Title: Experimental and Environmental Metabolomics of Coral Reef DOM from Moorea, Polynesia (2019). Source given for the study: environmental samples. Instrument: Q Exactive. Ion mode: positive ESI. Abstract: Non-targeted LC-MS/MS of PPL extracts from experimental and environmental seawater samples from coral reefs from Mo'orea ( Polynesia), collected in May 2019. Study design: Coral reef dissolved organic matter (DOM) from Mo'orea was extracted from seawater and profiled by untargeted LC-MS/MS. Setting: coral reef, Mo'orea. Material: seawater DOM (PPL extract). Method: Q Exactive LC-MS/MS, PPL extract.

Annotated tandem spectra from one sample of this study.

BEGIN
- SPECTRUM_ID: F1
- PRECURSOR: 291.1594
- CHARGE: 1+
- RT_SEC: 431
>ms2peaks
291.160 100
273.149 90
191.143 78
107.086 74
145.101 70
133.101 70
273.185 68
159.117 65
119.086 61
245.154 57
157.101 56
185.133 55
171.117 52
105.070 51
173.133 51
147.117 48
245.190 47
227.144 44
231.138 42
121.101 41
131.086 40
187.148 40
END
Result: The ion is C17H23O4+.

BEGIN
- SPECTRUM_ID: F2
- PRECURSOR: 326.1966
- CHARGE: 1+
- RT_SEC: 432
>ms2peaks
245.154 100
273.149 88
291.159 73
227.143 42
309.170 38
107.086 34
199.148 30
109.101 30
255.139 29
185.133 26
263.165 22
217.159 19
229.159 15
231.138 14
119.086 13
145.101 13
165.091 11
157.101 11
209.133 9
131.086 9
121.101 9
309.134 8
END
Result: Ion C17H28NO5+, likely [M+NH4]+ of C17H24O5; structure open.

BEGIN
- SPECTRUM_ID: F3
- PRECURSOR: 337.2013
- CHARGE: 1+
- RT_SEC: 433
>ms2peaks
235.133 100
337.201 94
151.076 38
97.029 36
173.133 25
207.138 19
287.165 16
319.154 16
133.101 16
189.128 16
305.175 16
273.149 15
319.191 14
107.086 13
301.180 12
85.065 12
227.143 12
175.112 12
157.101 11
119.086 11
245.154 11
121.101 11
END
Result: The ion is C19H29O5+.

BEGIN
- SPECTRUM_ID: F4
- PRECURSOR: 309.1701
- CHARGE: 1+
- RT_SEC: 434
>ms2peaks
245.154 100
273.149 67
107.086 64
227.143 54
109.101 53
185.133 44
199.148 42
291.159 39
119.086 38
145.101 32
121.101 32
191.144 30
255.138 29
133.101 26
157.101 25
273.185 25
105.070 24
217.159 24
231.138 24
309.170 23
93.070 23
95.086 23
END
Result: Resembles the [M+H]+ spectrum of Burrodin (C=C1C(=O)OC2CC(C)C3C(O)CC(=O)C3(C)CC12, m/z 265.1434); the precursor differs by +C2H4O. Ion C17H25O5+, neutral C17H24O5. The formula is firmer than the structure. Possibly an in-source product of F2.

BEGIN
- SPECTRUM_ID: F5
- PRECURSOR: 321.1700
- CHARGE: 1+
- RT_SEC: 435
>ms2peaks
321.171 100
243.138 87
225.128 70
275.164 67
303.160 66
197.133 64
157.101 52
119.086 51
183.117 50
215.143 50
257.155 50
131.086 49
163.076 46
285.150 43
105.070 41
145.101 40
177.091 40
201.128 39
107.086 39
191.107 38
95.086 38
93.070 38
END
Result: The ion is C18H25O5+.
